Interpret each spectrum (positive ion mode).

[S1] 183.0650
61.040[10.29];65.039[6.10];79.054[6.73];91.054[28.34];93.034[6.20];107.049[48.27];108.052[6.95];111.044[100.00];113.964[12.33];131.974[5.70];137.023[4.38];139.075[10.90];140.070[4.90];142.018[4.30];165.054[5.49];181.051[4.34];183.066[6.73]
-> Ion formula C9H11O4+; adduct and structure open. Elutes at 1.7 min.
Peak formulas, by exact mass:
  m/z 183.066 C9H11O4+ precursor
  m/z 165.054 C9H9O3+ loss of H2O
  m/z 139.075 C8H11O2+ loss of CO2
  m/z 137.023 C7H5O3+ loss of C2H6O
  m/z 111.044 C6H7O2+ loss of C3H4O2
  m/z 107.049 C7H7O+ loss of C2H4O3
  m/z 93.034 C6H5O+ loss of C3H6O3
  m/z 91.054 C7H7+ loss of C2H4O4
  m/z 79.054 C6H7+
  m/z 65.039 C5H5+

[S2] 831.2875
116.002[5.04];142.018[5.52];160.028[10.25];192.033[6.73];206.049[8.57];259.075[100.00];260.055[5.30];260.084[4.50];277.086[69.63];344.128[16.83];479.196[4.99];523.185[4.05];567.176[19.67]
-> No confident match or formula. Elutes at 1.5 min.

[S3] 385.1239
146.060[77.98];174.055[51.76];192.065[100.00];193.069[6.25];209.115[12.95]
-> Ion C16H21N2O9+, likely [M+NH4]+ of C16H17NO9; structure open. Elutes at 1.7 min.
Peak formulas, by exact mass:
  m/z 192.065 C10H10NO3+
  m/z 174.055 C10H8NO2+
  m/z 146.060 C9H8NO+

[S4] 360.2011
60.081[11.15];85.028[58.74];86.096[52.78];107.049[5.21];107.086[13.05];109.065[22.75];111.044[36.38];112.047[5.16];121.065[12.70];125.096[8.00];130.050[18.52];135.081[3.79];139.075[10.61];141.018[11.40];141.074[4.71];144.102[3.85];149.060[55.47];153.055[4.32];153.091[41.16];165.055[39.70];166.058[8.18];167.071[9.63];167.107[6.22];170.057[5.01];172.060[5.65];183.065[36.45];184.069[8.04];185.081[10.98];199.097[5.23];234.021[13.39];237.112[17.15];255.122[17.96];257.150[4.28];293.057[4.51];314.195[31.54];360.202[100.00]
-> Ion formula C17H30NO7+; adduct and structure open. Elutes at 1.7 min.
Peak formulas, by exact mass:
  m/z 360.202 C17H30NO7+ precursor
  m/z 314.195 C16H28NO5+ loss of CH2O2
  m/z 255.122 C13H19O5+
  m/z 199.097 C10H15O4+
  m/z 185.081 C9H13O4+
  m/z 183.065 C9H11O4+
  m/z 172.060 C7H10NO4+
  m/z 167.107 C10H15O2+
  m/z 167.071 C9H11O3+
  m/z 165.055 C9H9O3+
  m/z 153.091 C9H13O2+
  m/z 153.055 C8H9O3+
  m/z 149.060 C9H9O2+
  m/z 144.102 C7H14NO2+
  m/z 141.018 C6H5O4+
  m/z 139.075 C8H11O2+
  m/z 135.081 C9H11O+
  m/z 130.050 C5H8NO3+
  m/z 125.096 C8H13O+
  m/z 121.065 C8H9O+
  m/z 111.044 C6H7O2+
  m/z 109.065 C7H9O+
  m/z 107.086 C8H11+
  m/z 107.049 C7H7O+
  m/z 86.096 C5H12N+
  m/z 85.028 C4H5O2+
  m/z 60.081 C3H10N+

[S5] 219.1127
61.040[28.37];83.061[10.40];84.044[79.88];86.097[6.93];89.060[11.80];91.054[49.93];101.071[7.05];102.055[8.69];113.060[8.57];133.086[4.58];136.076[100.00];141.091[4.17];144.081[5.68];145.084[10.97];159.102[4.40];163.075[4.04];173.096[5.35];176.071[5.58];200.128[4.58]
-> Ion formula C12H15N2O2+; adduct and structure open. Likely class: Benzene and substituted derivatives. Elutes at 1.5 min.
Peak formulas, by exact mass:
  m/z 176.071 C10H10NO2+ loss of C2H5N
  m/z 163.075 C10H11O2+ loss of C2H4N2
  m/z 144.081 C10H10N+ loss of C2H5NO2
  m/z 141.091 C8H13O2+ loss of C4H2N2
  m/z 136.076 C8H10NO+ loss of C4H5NO
  m/z 113.060 C6H9O2+
  m/z 102.055 C4H8NO2+
  m/z 101.071 C4H9N2O+
  m/z 91.054 C7H7+
  m/z 84.044 C4H6NO+
  m/z 83.061 C4H7N2+

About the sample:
Sample origin: Homo sapiens
Mass spectrometer: Q Exactive
Preparation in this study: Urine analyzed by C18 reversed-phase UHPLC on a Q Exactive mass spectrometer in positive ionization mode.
Material: urine
Method: C18 RP-UHPLC positive mode, Q Exactive
Clinical group: type 1 diabetes
Study: SEED Grants - - Urine
MassIVE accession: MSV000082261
